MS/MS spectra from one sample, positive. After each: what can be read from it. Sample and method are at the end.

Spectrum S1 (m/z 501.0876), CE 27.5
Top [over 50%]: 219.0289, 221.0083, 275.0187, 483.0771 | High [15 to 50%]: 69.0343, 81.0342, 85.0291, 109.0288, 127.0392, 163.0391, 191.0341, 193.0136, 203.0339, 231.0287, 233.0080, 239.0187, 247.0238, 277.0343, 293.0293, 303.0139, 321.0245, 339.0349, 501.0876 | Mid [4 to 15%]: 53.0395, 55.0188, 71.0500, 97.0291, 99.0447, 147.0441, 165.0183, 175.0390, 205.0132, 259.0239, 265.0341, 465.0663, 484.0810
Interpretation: Composition C20H21O15+; not identified further. Estimated probability 0.99.
Assigned peaks: 53.0395 = C4H5+; 55.0188 = C3H3O+; 69.0343 = C4H5O+; 71.0500 = C4H7O+; 81.0342 = C5H5O+; 85.0291 = C4H5O2+; 97.0291 = C5H5O2+; 99.0447 = C5H7O2+; 109.0288 = C6H5O2+; 127.0392 = C6H7O3+; 147.0441 = C9H7O2+; 163.0391 = C9H7O3+; 165.0183 = C8H5O4+; 175.0390 = C10H7O3+; 191.0341 = C10H7O4+; 193.0136 = C9H5O5+; 203.0339 = C11H7O4+; 219.0289 = C11H7O5+; 231.0287 = C12H7O5+; 239.0187 = C10H7O7+; 247.0238 = C12H7O6+; 259.0239 = C13H7O6+; 265.0341 = C12H9O7+; 275.0187 = C13H7O7+; 277.0343 = C13H9O7+; 293.0293 = C13H9O8+; 321.0245 = C14H9O9+; 339.0349 = C14H11O10+; 465.0663 = C20H17O13+; 483.0771 = C20H19O14+; 501.0876 = precursor

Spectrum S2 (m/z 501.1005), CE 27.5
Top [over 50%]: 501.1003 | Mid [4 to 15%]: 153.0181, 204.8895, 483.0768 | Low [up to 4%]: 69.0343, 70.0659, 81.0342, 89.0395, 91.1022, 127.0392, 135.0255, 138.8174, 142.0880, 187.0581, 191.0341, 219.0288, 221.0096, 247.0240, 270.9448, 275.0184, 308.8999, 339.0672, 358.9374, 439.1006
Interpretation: Unknown.

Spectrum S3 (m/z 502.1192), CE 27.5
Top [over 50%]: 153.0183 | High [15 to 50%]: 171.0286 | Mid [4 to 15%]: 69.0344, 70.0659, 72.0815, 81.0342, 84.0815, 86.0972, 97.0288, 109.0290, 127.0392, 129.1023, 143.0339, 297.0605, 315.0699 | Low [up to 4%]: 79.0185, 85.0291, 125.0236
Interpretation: Composition C20H24NO14+; not identified further. Likely class: Tannins. Estimated probability 1.00.
Assigned peaks: 69.0344 = C4H5O+; 81.0342 = C5H5O+; 97.0288 = C5H5O2+; 109.0290 = C6H5O2+; 127.0392 = C6H7O3+; 143.0339 = C6H7O4+; 153.0183 = C7H5O4+; 171.0286 = C7H7O5+; 297.0605 = C13H13O8+

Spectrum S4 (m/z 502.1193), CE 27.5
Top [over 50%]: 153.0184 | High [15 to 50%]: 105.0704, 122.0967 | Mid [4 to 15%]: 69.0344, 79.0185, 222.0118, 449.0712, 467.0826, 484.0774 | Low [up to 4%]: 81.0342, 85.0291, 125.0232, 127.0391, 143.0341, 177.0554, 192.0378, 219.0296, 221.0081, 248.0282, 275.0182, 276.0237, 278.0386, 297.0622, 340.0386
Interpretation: Ion C20H24NO14+, likely [M+NH4]+ of C20H20O14; structure open. Estimated probability 1.00.
Assigned peaks: 69.0344 = C4H5O+; 79.0185 = C5H3O+; 105.0704 = C8H9+; 153.0184 = C7H5O4+; 449.0712 = C20H17O12+; 467.0826 = C20H19O13+
Ranked candidates for C20H20O14 [M+NH4]+: 7% Hamamelitannin, O=C(OCC1OC(O)C(O)(COC(=O)c2cc(O)c(O)c(O)c2)C1O)c1cc(O)c(O)c(O)c1; 6% O=CC(O)C(O)C(OC(=O)c1cc(O)c(O)c(O)c1)C(O)COC(=O)c1cc(O)c(O)c(O)c1; 3% O=C(OCC1OC(OC(=O)c2cc(O)c(O)c(O)c2)C(O)C(O)C1O)c1cc(O)c(O)c(O)c1; 84% none of these

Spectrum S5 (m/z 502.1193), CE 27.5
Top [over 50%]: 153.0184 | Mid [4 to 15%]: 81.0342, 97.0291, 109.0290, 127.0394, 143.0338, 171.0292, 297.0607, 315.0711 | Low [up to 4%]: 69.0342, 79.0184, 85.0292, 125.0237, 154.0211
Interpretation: [M+NH4]+, C20H20O14, O=C(OCC1OC(OC(=O)c2cc(O)c(O)c(O)c2)C(O)C(O)C1O)c1cc(O)c(O)c(O)c1, [3,4,5-trihydroxy-6-(3,4,5-trihydroxybenzoyl)oxyoxan-2-yl]methyl 3,4,5-trihydroxybenzoate [level 2] Regioisomers cannot be ruled out by MS2. Belongs to Tannins. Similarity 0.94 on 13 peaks.
Assigned peaks: 81.0342 = C5H5O+; 85.0292 = C4H5O2+; 97.0291 = C5H5O2+; 109.0290 = C6H5O2+; 125.0237 = C6H5O3+; 127.0394 = C6H7O3+; 143.0338 = C6H7O4+; 153.0184 = C7H5O4+; 171.0292 = C7H7O5+; 297.0607 = C13H13O8+; 315.0711 = C13H15O9+

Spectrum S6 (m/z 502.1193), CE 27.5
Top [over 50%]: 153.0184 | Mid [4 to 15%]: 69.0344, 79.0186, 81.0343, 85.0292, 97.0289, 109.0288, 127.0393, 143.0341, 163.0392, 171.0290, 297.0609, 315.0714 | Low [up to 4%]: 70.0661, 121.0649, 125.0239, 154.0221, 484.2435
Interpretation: [M+NH4]+ of [3,4,5-trihydroxy-6-(3,4,5-trihydroxybenzoyl)oxyoxan-2-yl]methyl 3,4,5-trihydroxybenzoate (C20H20O14); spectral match. O=C(OCC1OC(OC(=O)c2cc(O)c(O)c(O)c2)C(O)C(O)C1O)c1cc(O)c(O)c(O)c1 Regioisomers cannot be ruled out by MS2. (Phenylpropanoids and polyketides > Tannins). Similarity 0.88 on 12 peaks.
Assigned peaks: 69.0344 = C4H5O+; 81.0343 = C5H5O+; 85.0292 = C4H5O2+; 97.0289 = C5H5O2+; 109.0288 = C6H5O2+; 125.0239 = C6H5O3+; 127.0393 = C6H7O3+; 143.0341 = C6H7O4+; 153.0184 = C7H5O4+; 171.0290 = C7H7O5+; 297.0609 = C13H13O8+

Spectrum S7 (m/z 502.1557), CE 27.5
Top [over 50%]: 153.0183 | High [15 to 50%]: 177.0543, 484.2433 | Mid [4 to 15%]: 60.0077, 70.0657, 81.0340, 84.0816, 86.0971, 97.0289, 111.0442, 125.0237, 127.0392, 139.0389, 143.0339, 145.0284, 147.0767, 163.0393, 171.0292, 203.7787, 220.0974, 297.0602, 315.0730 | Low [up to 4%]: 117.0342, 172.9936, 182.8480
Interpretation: Ion C21H28NO13+, likely [M+NH4]+ of C21H24O13; structure open. Estimated probability 0.99.
Assigned peaks: 81.0340 = C5H5O+; 97.0289 = C5H5O2+; 111.0442 = C6H7O2+; 125.0237 = C6H5O3+; 127.0392 = C6H7O3+; 139.0389 = C7H7O3+; 143.0339 = C6H7O4+; 145.0284 = C9H5O2+; 153.0183 = C7H5O4+; 163.0393 = C9H7O3+; 171.0292 = C7H7O5+; 177.0543 = C10H9O3+; 220.0974 = C12H14NO3+; 297.0602 = C13H13O8+
Ranked candidates for C21H24O13 [M+NH4]+: 5% COc1cc(OC2OC(COC(=O)c3cc(O)c(O)c(O)c3)C(O)C(O)C2O)cc(O)c1OC; 5% COc1cc(OC2OC(COC(=O)c3cc(O)c(O)c(O)c3)C(O)C(O)C2O)cc(OC)c1O; 4% COC(O)c1cc(OC2OC(COC(=O)c3cc(O)c(O)c(O)c3)C(O)C(O)C2O)ccc1O; 86% none of these

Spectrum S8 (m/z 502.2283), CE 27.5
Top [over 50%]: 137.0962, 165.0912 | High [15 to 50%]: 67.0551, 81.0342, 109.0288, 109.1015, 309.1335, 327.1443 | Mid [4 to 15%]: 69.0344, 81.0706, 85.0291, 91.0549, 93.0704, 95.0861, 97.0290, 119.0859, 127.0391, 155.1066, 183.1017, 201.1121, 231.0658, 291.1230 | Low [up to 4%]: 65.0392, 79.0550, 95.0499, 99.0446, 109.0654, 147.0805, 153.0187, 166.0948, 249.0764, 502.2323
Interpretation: Ion C23H36NO11+, likely [M+NH4]+ of C23H32O11; structure open. Estimated probability 0.95.
Assigned peaks: 67.0551 = C5H7+; 69.0344 = C4H5O+; 81.0342 = C5H5O+; 81.0706 = C6H9+; 85.0291 = C4H5O2+; 91.0549 = C7H7+; 93.0704 = C7H9+; 95.0861 = C7H11+; 97.0290 = C5H5O2+; 109.0288 = C6H5O2+; 109.1015 = C8H13+; 119.0859 = C9H11+; 127.0391 = C6H7O3+; 137.0962 = C9H13O+; 155.1066 = C9H15O2+; 165.0912 = C10H13O2+; 183.1017 = C10H15O3+; 201.1121 = C10H17O4+; 231.0658 = C13H11O4+; 291.1230 = C16H19O5+; 309.1335 = C16H21O6+; 327.1443 = C16H23O7+; 502.2323 = precursor

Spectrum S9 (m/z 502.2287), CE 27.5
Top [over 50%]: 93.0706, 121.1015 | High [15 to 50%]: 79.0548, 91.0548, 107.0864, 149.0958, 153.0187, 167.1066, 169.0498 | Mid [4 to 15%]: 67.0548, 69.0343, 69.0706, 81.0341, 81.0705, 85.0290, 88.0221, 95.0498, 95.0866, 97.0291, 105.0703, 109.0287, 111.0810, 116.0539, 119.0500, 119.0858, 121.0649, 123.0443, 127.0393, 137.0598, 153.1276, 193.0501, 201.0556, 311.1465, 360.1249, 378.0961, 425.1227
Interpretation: Ion C23H36NO11+, likely [M+NH4]+ of C23H32O11; structure open. Estimated probability 0.99.
Assigned peaks: 67.0548 = C5H7+; 69.0343 = C4H5O+; 69.0706 = C5H9+; 79.0548 = C6H7+; 81.0341 = C5H5O+; 81.0705 = C6H9+; 85.0290 = C4H5O2+; 91.0548 = C7H7+; 93.0706 = C7H9+; 95.0498 = C6H7O+; 95.0866 = C7H11+; 97.0291 = C5H5O2+; 105.0703 = C8H9+; 107.0864 = C8H11+; 109.0287 = C6H5O2+; 111.0810 = C7H11O+; 119.0500 = C8H7O+; 119.0858 = C9H11+; 121.0649 = C8H9O+; 121.1015 = C9H13+; 123.0443 = C7H7O2+; 127.0393 = C6H7O3+; 137.0598 = C8H9O2+; 149.0958 = C10H13O+; 153.0187 = C7H5O4+; 153.1276 = C10H17O+; 167.1066 = C10H15O2+; 169.0498 = C8H9O4+; 193.0501 = C10H9O4+; 201.0556 = C12H9O3+

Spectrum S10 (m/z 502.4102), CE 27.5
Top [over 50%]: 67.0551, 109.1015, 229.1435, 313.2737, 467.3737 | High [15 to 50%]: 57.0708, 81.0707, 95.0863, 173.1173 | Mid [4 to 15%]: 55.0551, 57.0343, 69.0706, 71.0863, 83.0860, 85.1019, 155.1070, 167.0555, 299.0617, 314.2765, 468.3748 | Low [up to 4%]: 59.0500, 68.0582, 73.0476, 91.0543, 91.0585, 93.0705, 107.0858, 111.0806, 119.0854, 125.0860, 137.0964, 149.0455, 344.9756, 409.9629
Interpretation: Tentative composition C28H56NO6+.
Assigned peaks: 55.0551 = C4H7+; 57.0343 = C3H5O+; 57.0708 = C4H9+; 67.0551 = C5H7+; 69.0706 = C5H9+; 71.0863 = C5H11+; 81.0707 = C6H9+; 83.0860 = C6H11+; 85.1019 = C6H13+; 95.0863 = C7H11+; 109.1015 = C8H13+; 155.1070 = C9H15O2+; 167.0555 = C5H11O6+; 173.1173 = C9H17O3+; 229.1435 = C12H21O4+; 313.2737 = C19H37O3+; 467.3737 = C28H51O5+

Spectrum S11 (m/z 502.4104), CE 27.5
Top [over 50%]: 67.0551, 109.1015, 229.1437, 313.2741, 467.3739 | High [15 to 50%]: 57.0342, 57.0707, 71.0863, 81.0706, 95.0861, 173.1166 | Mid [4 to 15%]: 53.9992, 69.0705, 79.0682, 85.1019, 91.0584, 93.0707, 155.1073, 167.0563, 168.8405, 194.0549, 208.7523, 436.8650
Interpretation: Tentative composition C28H56NO6+.
Assigned peaks: 57.0342 = C3H5O+; 57.0707 = C4H9+; 67.0551 = C5H7+; 69.0705 = C5H9+; 71.0863 = C5H11+; 81.0706 = C6H9+; 85.1019 = C6H13+; 93.0707 = C7H9+; 95.0861 = C7H11+; 109.1015 = C8H13+; 155.1073 = C9H15O2+; 173.1166 = C9H17O3+; 229.1437 = C12H21O4+; 313.2741 = C19H37O3+; 467.3739 = C28H51O5+

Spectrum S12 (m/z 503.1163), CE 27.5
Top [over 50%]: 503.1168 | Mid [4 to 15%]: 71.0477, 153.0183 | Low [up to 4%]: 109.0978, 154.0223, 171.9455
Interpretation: Not annotated.

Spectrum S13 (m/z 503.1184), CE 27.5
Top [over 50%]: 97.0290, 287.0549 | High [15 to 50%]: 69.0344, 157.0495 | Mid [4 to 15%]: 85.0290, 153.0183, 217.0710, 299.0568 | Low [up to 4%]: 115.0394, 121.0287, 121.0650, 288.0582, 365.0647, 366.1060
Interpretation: Ion C24H23O12+, likely [M+H]+ of C24H22O12; structure open. Likely class: Flavonoids. Estimated probability 0.99.
Assigned peaks: 69.0344 = C4H5O+; 85.0290 = C4H5O2+; 97.0290 = C5H5O2+; 153.0183 = C7H5O4+; 157.0495 = C7H9O4+; 217.0710 = C9H13O6+; 287.0549 = C15H11O6+

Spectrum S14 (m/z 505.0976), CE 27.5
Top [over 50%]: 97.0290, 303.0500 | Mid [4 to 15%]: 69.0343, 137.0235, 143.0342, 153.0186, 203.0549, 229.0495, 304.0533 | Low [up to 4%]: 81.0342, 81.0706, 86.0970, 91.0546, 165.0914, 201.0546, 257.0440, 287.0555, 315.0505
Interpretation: Composition C23H21O13+; not identified further. Likely class: Flavonoids. Estimated probability 0.98.
Assigned peaks: 69.0343 = C4H5O+; 97.0290 = C5H5O2+; 137.0235 = C7H5O3+; 143.0342 = C6H7O4+; 153.0186 = C7H5O4+; 203.0549 = C8H11O6+; 229.0495 = C13H9O4+; 303.0500 = C15H11O7+

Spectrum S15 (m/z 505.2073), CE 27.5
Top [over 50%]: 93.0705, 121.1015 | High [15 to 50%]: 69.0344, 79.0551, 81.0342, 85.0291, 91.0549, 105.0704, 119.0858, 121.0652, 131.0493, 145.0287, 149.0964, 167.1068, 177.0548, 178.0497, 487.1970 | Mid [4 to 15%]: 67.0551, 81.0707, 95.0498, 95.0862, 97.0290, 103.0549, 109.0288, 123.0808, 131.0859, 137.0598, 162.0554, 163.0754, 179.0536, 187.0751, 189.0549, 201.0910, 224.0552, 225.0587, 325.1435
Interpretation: Composition C26H33O10+; not identified further. Estimated probability 0.95.
Assigned peaks: 67.0551 = C5H7+; 69.0344 = C4H5O+; 79.0551 = C6H7+; 81.0342 = C5H5O+; 81.0707 = C6H9+; 85.0291 = C4H5O2+; 91.0549 = C7H7+; 93.0705 = C7H9+; 95.0498 = C6H7O+; 95.0862 = C7H11+; 97.0290 = C5H5O2+; 103.0549 = C8H7+; 105.0704 = C8H9+; 109.0288 = C6H5O2+; 119.0858 = C9H11+; 121.0652 = C8H9O+; 121.1015 = C9H13+; 123.0808 = C8H11O+; 131.0493 = C9H7O+; 131.0859 = C10H11+; 137.0598 = C8H9O2+; 145.0287 = C9H5O2+; 149.0964 = C10H13O+; 163.0754 = C10H11O2+; 167.1068 = C10H15O2+; 177.0548 = C10H9O3+; 187.0751 = C12H11O2+; 189.0549 = C11H9O3+; 201.0910 = C13H13O2+; 325.1435 = C20H21O4+; 487.1970 = C26H31O9+

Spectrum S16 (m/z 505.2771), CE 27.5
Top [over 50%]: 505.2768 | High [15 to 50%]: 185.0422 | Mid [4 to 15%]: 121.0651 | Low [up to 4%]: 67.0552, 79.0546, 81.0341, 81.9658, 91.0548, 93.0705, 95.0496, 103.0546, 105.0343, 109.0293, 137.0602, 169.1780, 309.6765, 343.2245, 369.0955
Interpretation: Ion C26H42NaO8+, likely [M+Na]+ of C26H42O8; structure open. Likely class: Prenol lipids. Estimated probability 0.96.
Assigned peaks: 67.0552 = C5H7+; 79.0546 = C6H7+; 81.0341 = C5H5O+; 91.0548 = C7H7+; 93.0705 = C7H9+; 95.0496 = C6H7O+; 103.0546 = C8H7+; 105.0343 = C7H5O+; 109.0293 = C6H5O2+; 121.0651 = C8H9O+; 137.0602 = C8H9O2+; 185.0422 = C6H10NaO5+; 343.2245 = C20H32NaO3+; 505.2768 = precursor
Ranked candidates for C26H42O8 [M+Na]+: 9% CC1C(=CC(=O)OC2OC(CO)C(O)C(O)C2O)CCC2C1CCC1C(C)(CO)CCCC21C; 6% CC1CC23CCC4C(C)(CCC(O)C4(C)C(=O)OC4OC(CO)C(O)C(O)C4O)C2CCC1C3; 85% none of these

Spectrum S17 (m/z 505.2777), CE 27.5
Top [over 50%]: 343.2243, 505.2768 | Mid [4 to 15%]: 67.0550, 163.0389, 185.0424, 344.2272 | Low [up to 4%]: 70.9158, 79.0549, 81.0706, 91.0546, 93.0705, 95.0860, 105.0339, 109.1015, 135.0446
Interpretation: Composition C26H42NaO8+; not identified further. Estimated probability 0.96.
Assigned peaks: 67.0550 = C5H7+; 163.0389 = C9H7O3+; 185.0424 = C6H10NaO5+; 343.2243 = C20H32NaO3+; 505.2768 = precursor

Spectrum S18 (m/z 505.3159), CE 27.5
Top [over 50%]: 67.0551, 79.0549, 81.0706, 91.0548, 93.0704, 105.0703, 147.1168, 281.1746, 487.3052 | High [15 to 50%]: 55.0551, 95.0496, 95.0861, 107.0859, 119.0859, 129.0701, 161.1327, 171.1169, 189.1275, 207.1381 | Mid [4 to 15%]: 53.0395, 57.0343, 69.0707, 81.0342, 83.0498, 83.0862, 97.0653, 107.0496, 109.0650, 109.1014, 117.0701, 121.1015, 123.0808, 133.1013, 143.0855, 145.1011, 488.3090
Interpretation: Composition C29H45O7+; not identified further. Estimated probability 0.97.
Assigned peaks: 53.0395 = C4H5+; 55.0551 = C4H7+; 57.0343 = C3H5O+; 67.0551 = C5H7+; 69.0707 = C5H9+; 79.0549 = C6H7+; 81.0342 = C5H5O+; 81.0706 = C6H9+; 83.0498 = C5H7O+; 83.0862 = C6H11+; 91.0548 = C7H7+; 93.0704 = C7H9+; 95.0496 = C6H7O+; 95.0861 = C7H11+; 97.0653 = C6H9O+; 105.0703 = C8H9+; 107.0496 = C7H7O+; 107.0859 = C8H11+; 109.0650 = C7H9O+; 109.1014 = C8H13+; 117.0701 = C9H9+; 119.0859 = C9H11+; 121.1015 = C9H13+; 123.0808 = C8H11O+; 129.0701 = C10H9+; 133.1013 = C10H13+; 143.0855 = C11H11+; 145.1011 = C11H13+; 147.1168 = C11H15+; 161.1327 = C12H17+; 171.1169 = C13H15+; 189.1275 = C13H17O+; 207.1381 = C13H19O2+; 281.1746 = C16H25O4+; 487.3052 = C29H43O6+

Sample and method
Source given for the study: Persicaria chinensis
Instrument: Q Exactive
Data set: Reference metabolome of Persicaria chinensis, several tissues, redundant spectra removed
